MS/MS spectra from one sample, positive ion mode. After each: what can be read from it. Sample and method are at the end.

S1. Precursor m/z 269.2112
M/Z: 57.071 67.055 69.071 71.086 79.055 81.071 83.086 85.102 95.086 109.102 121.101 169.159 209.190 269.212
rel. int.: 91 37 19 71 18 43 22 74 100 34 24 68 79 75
assignment: [C4H9+] [C5H7+] [C5H9+] [C5H11+] [C6H7+] [C6H9+] [C6H11+] [C6H13+] [C7H11+] [C8H13+] [C9H13+] [C11H21O+] [C14H25O+] [C16H29O3+ precursor]
Result: Ion formula C16H29O3+; adduct and structure open. Confidence 1.00. Retention time: 582 s.

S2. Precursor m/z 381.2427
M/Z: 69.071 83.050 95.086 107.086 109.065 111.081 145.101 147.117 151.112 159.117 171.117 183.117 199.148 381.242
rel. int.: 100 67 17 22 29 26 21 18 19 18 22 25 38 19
assignment: [C5H9+] [C5H7O+] [C7H11+] [C8H11+] [C7H9O+] [C7H11O+] [C11H13+] [C11H15+] [C10H15O+] [C12H15+] [C13H15+] [C14H15+] [C15H19+] [C25H33O3+ precursor]
Result: Ion formula C25H33O3+; adduct and structure open. Confidence 1.00. Retention time: 587 s.

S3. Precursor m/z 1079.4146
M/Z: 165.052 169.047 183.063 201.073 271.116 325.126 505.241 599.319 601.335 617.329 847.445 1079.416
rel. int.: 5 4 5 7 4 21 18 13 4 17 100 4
assignment: [C7H10NaO3+] [C6H10NaO4+] [C7H12NaO4+] [C7H14NaO5+] [C11H20NaO6+] [C14H22NaO7+] - - - - - [C52H74Cl2NaO18+ precursor]
Result: [M+Na]+ of Fidaxomicin (C52H74Cl2O18); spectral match. CCc1c(Cl)c(O)c(Cl)c(O)c1C(=O)OC1C(C)OC(OCC2=CC=CCC(O)C(C)=CC(CC)C(OC3OC(C)(C)C(OC(=O)C(C)C)C(O)C3O)C(C)=CC(C)=CCC(C(C)O)OC2=O)C(OC)C1O Stereochemistry is not determined. Class: Macrolides and analogues. Retention time: 588 s.

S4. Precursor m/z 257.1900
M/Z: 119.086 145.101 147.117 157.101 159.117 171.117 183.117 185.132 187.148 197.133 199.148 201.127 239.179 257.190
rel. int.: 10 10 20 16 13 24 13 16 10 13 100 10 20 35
assignment: [C9H11+] [C11H13+] [C11H15+] [C12H13+] [C12H15+] [C13H15+] [C14H15+] [C14H17+] [C14H19+] [C15H17+] [C15H19+] [C14H17O+] [C18H23+] [C18H25O+ precursor]
Result: Ion formula C18H25O+; adduct and structure open. Confidence 0.99. Retention time: 588 s.

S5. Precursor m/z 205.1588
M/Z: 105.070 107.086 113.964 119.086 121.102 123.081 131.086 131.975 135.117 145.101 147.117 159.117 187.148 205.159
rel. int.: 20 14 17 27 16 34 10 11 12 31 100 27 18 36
assignment: [C8H9+] [C8H11+] - [C9H11+] [C9H13+] [C8H11O+] [C10H11+] - [C10H15+] [C11H13+] [C11H15+] [C12H15+] [C14H19+] [C14H21O+ precursor]
Result: Ion formula C14H21O+; adduct and structure open. Confidence 1.00. Retention time: 589 s.

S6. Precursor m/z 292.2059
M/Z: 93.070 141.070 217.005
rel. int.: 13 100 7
assignment: [C7H9+] [C11H9+] -
Result: Ion formula C21H26N+; adduct and structure open. Likely class: Naphthalenes. Confidence 1.00. Retention time: 594 s.

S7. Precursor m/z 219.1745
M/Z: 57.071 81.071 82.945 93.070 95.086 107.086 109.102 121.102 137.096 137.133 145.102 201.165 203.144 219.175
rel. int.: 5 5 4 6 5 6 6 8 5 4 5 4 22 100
assignment: [C4H9+] [C6H9+] - [C7H9+] [C7H11+] [C8H11+] [C8H13+] [C9H13+] [C9H13O+] [C10H17+] [C11H13+] - [C14H19O+] [C15H23O+ precursor]
Result: Likely formula C15H22O ([M+H]+, ion C15H23O+). Confidence 0.92. Retention time: 595 s.
Structure candidates for C15H22O [M+H]+, most likely first: 34% beta-Sinensal, C=CC(=C)CCC=C(C)CCC=C(C)C=O; 4% 3,7,11-trimethyldodeca-1,6,10-trien-4-yn-3-ol, C=CC(C)(O)C#CC=C(C)CCC=C(C)C; 62% other

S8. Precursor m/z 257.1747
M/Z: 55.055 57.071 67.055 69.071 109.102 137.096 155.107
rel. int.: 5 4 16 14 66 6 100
assignment: [C4H7+] [C4H9+] [C5H7+] [C5H9+] [C8H13+] [C9H13O+] [C9H15O2+]
Result: Likely formula C14H24O4 ([M+H]+, ion C14H25O4+). Confidence 0.98. Retention time: 596 s.

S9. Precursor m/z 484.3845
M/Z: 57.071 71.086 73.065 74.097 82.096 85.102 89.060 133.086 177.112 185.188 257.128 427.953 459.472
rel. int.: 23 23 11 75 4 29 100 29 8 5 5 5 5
assignment: [C4H9+] [C5H11+] [C4H9O+] - - [C6H13+] [C4H9O2+] [C6H13O3+] [C8H17O4+] - - - -
Result: Ion formula C24H54NO8+; adduct and structure open. Likely class: Organooxygen compounds. Confidence 0.92. Retention time: 596 s.

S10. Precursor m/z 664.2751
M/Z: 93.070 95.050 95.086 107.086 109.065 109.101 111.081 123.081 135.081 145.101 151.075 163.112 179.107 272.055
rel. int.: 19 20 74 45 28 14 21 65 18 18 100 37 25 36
assignment: [C7H9+] [C6H7O+] [C7H11+] [C8H11+] [C7H9O+] [C8H13+] [C7H11O+] [C8H11O+] [C9H11O+] [C11H13+] [C9H11O2+] [C11H15O+] [C11H15O2+] [C14H10NO5+]
Result: Ion formula C36H42NO11+; adduct and structure open. Confidence 0.93. Retention time: 597 s.

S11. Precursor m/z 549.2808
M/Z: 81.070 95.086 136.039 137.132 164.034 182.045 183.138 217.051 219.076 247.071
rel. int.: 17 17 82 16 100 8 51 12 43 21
assignment: [C6H9+] [C7H11+] [C7H6NO2+] [C10H17+] [C8H6NO3+] [C8H8NO4+] [C11H19O2+] - [C11H11N2O3+] [C12H11N2O4+]
Result: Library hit: Antimycin A; C28H40N2O9; [M+H]+; CCCCCCC1C(=O)OC(C)C(NC(=O)c2cccc(NC=O)c2O)C(=O)OC(C)C1OC(=O)CC(C)C. Retention time: 600 s.

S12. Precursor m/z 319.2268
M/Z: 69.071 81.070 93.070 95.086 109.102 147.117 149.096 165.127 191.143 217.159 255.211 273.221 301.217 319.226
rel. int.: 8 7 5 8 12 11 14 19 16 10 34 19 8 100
assignment: - [C6H9+] [C7H9+] [C7H11+] [C8H13+] [C11H15+] [C10H13O+] [C11H17O+] [C13H19O+] [C15H21O+] [C19H27+] [C19H29O+] [C20H29O2+] [C20H31O3+ precursor]
Result: Level 3: related to the [M+H-H2O]+ ion of 7-hydroxy-1,4a-dimethyl-9-oxo-7-propan-2-yl-2,3,4,4b,5,6,10,10a-octahydrophenanthrene-1-carboxylic acid, CC(C)C1(O)C=C2C(=O)CC3C(C)(C(=O)O)CCCC3(C)C2CC1, with +H2 (+2.0157 Da). 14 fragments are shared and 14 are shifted. That gives C20H31O3+. The scaffold is a hypothesis. Retention time: 603 s.

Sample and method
Instrument: Q Exactive HF
Preparation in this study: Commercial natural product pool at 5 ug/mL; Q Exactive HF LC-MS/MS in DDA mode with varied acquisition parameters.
Method: DDA, AGC target 1E5
Dose: 5 ug/mL
Material: commercial natural products pool
Dataset: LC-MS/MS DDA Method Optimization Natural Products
